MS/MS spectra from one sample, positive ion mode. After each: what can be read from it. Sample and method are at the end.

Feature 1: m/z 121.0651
65.040 15
77.039 92 C6H5+ (loss of C2H4O)
78.045 10
81.035 11 C5H5O+ (loss of C3H4)
91.055 100 C7H7+ (loss of CH2O)
92.058 4
93.069 14 C7H9+ (loss of CO)
94.041 24 C6H6O+•
95.049 17 C6H7O+ (loss of C2H2)
96.053 4
102.047 16 C8H6+•
103.055 71 C8H7+ (loss of H2O)
104.060 13
105.045 12
121.065 10 precursor
ID: Ion formula C8H9O+; adduct and structure open. Confidence 1.00. Observed at 0.4 min.

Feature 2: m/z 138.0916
65.039 3
77.039 37 C6H5+ phenyl
78.043 3
91.055 64 C7H7+ benzyl/tropylium
92.058 8
93.070 15 C7H9+ (loss of CH3NO)
94.042 5
95.049 11 C6H7O+ (loss of C2H5N)
102.046 5
103.055 100 C8H7+ (loss of H2O + NH3)
104.058 7
105.044 10
110.035 8
119.036 5
121.065 54 C8H9O+ (loss of NH3)
122.025 3
122.068 6
ID: C8H11NO, seen as [M+H]+. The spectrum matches Tyramine, c1cc(CCN)ccc1O (MSI level 2). A positional isomer or stereoisomer could give the same spectrum. Observed at 0.4 min.

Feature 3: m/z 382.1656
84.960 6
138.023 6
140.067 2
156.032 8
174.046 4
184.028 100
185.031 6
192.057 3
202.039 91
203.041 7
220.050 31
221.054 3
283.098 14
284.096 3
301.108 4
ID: Unknown. Observed at 0.6 min.

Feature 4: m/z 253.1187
82.065 5 C5H8N+ (loss of C7H9NO4)
84.081 15 C5H10N+ (loss of C7H7NO4)
91.058 6
94.066 8 C6H8N+ (loss of C6H9NO4)
96.079 3
105.070 18 C8H9+ (loss of C4H8N2O4)
106.068 4
110.073 4
116.072 4
118.065 5 C8H8N+ (loss of C4H9NO4)
120.080 61 C8H10N+ (loss of C4H7NO4)
130.086 8 C6H12NO2+ (loss of C6H5NO2)
132.080 8
133.089 6
134.096 10 C9H12N+ (loss of C3H5NO4)
146.096 6 C10H12N+ (loss of C2H5NO4)
148.112 100 C10H14N+ (loss of C2H3NO4)
149.114 5
158.097 10 C11H12N+ (loss of CH5NO4)
159.101 4
160.081 4
166.082 5
175.124 25 C11H15N2+ (loss of CH2O4)
176.105 4
207.111 3
210.977 4
246.992 5
ID: Best ion formula, uncertain: C12H17N2O4+. Confidence 0.54. Observed at 1.1 min.

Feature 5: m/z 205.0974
91.055 11 C7H7+ (loss of C4H6N2O2)
103.052 3
104.058 2
115.055 19 C9H7+ (loss of C2H6N2O2)
116.059 3
117.059 6
118.065 100 C8H8N+ from *c1c[nH]c2ccccc12
119.069 7
120.082 6
128.058 2
130.065 15 C9H8N+ indolylmethyl (quinolinium)
131.071 2
132.081 18 C9H10N+ from *Cc1c[nH]c2ccccc12
142.065 16 C10H8N+ (loss of CH5NO2)
143.073 39 C10H9N+•
144.080 37 C10H10N+ (loss of CH3NO2)
145.084 4
146.060 88 C9H8NO+ (loss of C2H5NO)
147.064 7
159.092 14 C10H11N2+ tryptophan immonium
170.059 17
188.070 13
ID: [M+H]+ of Tryptophan (C11H12N2O2); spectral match. NC(Cc1c[nH]c2ccccc12)C(=O)O. Observed at 1.1 min.

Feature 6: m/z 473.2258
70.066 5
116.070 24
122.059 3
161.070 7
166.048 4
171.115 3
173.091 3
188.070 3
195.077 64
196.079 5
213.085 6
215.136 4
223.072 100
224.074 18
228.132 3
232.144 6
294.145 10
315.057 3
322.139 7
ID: No confident match or formula. Observed at 1.4 min.

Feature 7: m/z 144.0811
65.040 2
72.937 2
77.039 3
84.961 3
89.040 7
90.047 5
91.054 26 C7H7+ (loss of C3H3N)
92.060 3
95.051 2
102.044 2
103.055 10 C8H7+ (loss of C2H3N)
115.054 80 C9H7+ (loss of CH3N)
116.058 17
117.059 57
118.065 6
126.050 2
127.055 10 C10H7+ (loss of NH3)
128.052 17
129.058 4
133.053 2
141.055 2
142.065 18
144.081 100 precursor
ID: Ion formula C10H10N+; adduct and structure open. Class: Indoles and derivatives. Confidence 1.00. Observed at 1.5 min.

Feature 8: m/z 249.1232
84.961 6
115.957 4
129.070 6 C10H9+ (loss of C3H8N2O3)
130.065 10 C9H8N+ (loss of C4H9NO3)
132.081 8 C9H10N+ (loss of C4H7NO3)
141.069 3
142.065 3
143.074 9
144.081 100 C10H10N+ (loss of C3H7NO3)
145.085 8
149.110 4
154.067 17
155.072 16 C11H9N+•
156.081 14 C11H10N+ (loss of C2H7NO3)
157.089 14 C11H11N+•
158.096 78 C11H12N+ (loss of C2H5NO3)
160.076 13 C10H10NO+ (loss of C3H7NO2)
167.073 10 C12H9N+•
168.081 63 C12H10N+ (loss of CH7NO3)
169.086 20
170.066 3
170.094 9
172.076 50 C11H10NO+ (loss of C2H7NO2)
173.079 9
174.090 6
183.071 8
184.072 6
186.092 9 C12H12NO+ (loss of CH5NO2)
188.070 3
196.076 38 C13H10NO+ (loss of 2 H2O + NH3)
202.090 4
214.087 19 C13H12NO2+ (loss of H2O + NH3)
215.090 9
232.097 17 C13H14NO3+ (loss of NH3)
ID: Ion C13H17N2O3+, likely [M+H]+ of C13H16N2O3; structure open. Confidence 0.82. Observed at 1.5 min.
Possible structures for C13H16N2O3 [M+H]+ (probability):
0.26 2-amino-3-[2-(2-hydroxyethyl)-1H-indol-3-yl]propanoic acid, NC(Cc1c(CCO)[nH]c2ccccc12)C(=O)O
0.06 NC(CC12COCC1Nc1ccccc12)C(=O)O
0.04 NC(CC12CCOC1Nc1ccccc12)C(=O)O
0.04 NC(CC12OCCC1Nc1ccccc12)C(=O)O
0.60 other

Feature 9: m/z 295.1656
86.098 5
91.054 14 C7H7+
118.066 2
119.050 18 C8H7O+ (loss of C7H16N2O3)
120.050 2
121.064 2 C8H9O+ (loss of C7H14N2O3)
129.103 3
136.076 100 C8H10NO+ (loss of C7H13NO3)
137.078 8
ID: [M+H]+ of H-Tyr-Leu-OH (C15H22N2O4); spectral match. c1(O)ccc(CC(N)C(=O)NC(CC(C)C)C(=O)O)cc1 The spectrum does not separate it from H-Tyr-Ile-OH (CCC(C)C(NC(=O)C(N)Cc1ccc(O)cc1)C(=O)O). Compound class: Organic acids and derivatives > Carboxylic acids and derivatives. Observed at 2.5 min.

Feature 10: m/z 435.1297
107.049 43 C7H7O+
129.102 7
143.080 8
169.137 9
173.093 10
179.079 7
188.071 13
195.077 19
211.073 14
212.075 8
223.075 51 C15H11O2+
224.080 15
225.052 12
239.072 100 C15H11O3+ (loss of C6H12O7)
240.076 19
241.085 65
242.089 12
251.069 23
265.051 7
265.086 27 C17H13O3+ (loss of C4H10O7)
267.064 26
269.080 97 C16H13O4+ (loss of C5H10O6)
270.082 13
293.078 45
294.085 15
297.076 44 C17H13O5+ (loss of C4H10O5)
298.080 13
305.077 8
307.098 9 C19H15O4+ (loss of C2H8O6)
321.077 11 C19H13O5+ (loss of C2H10O5)
323.091 29 C19H15O5+ (loss of C2H8O5)
324.096 12
335.090 28
353.104 14 C20H17O6+ (loss of CH6O4)
371.115 8
389.118 11
ID: Ion C21H23O10+, likely [M+H]+ of C21H22O10; structure open. Confidence 0.97. Observed at 2.6 min.
Possible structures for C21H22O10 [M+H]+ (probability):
0.24 O=C1c2ccc(O)c(C3OC(CO)C(O)C(O)C3O)c2OC1(O)Cc1ccc(O)cc1
0.76 other

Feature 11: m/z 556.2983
70.067 7
72.081 5 C4H10N+
84.080 5 C5H10N+
86.097 6 C5H12N+
110.070 5
115.086 5 C5H11N2O+
116.071 15 C5H10NO2+
120.082 8 C8H10N+
129.102 12 C6H13N2O+
136.076 13 C8H10NO+
143.080 5
155.082 6 C7H11N2O2+
171.075 5
171.114 4 C8H15N2O2+
173.092 11 C7H13N2O3+
173.130 4 C8H17N2O2+
181.095 4
183.147 5
185.161 5
187.107 6
199.106 4
209.092 26 C10H13N2O3+
213.124 100 C10H17N2O3+
214.127 13
215.137 7
227.104 31 C10H15N2O4+
228.107 5
229.117 4
229.157 5
245.116 10
254.152 3
280.168 4
321.129 5
326.175 5
443.731 3
444.237 4
ID: Ion C25H42N5O9+, likely [M+H]+ of C25H41N5O9; structure open. Confidence 0.95. Observed at 2.9 min.
Possible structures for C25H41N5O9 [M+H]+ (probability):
0.21 CC(=O)NC(C(=O)NC(C(=O)NC(C(=O)N1CCCC1C(=O)N1CCCC1C(=O)O)C(C)C)C(C)O)C(C)O (in silico)
0.79 other

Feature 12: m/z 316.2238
84.080 5
86.097 100 C5H12N+
110.071 6 C5H8N3+
120.081 24 C8H10N+ (loss of C7H20N2O4)
129.102 7 C6H13N2O+ (loss of C9H17NO3)
130.065 8 C9H8N+ (loss of C6H22N2O4)
132.101 14 C6H14NO2+ (loss of C9H16N2O2)
136.073 5
146.060 17 C9H8NO+ (loss of C6H22N2O3)
157.133 80 C8H17N2O+ (loss of C7H13NO3)
159.089 7
166.088 5
185.126 6
188.070 25
205.098 9
226.091 5
282.111 7
314.204 8
ID: Ion C15H30N3O4+, likely [M+H]+ of C15H29N3O4; structure open. Confidence 0.95. Observed at 3.2 min.
Possible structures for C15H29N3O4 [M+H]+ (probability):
0.13 Leu-Ala-Leu, CC(C)CC(N)C(=O)NC(C)C(=O)NC(CC(C)C)C(=O)O
0.04 Leu-Ala-Ile, CCC(C)C(NC(=O)C(C)NC(=O)C(N)CC(C)C)C(=O)O
0.04 Ile-Ala-Leu, CCC(C)C(N)C(=O)NC(C)C(=O)NC(CC(C)C)C(=O)O
0.03 Ile-Ala-Ile, CCC(C)C(N)C(=O)NC(C)C(=O)NC(C(=O)O)C(C)CC
0.76 other

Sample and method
Source: Acinonyx jubatus
MS platform: maXis
Sample: method: C18 positive ESI maXis; time: Day 6; material: feces; health: unhealthy
Data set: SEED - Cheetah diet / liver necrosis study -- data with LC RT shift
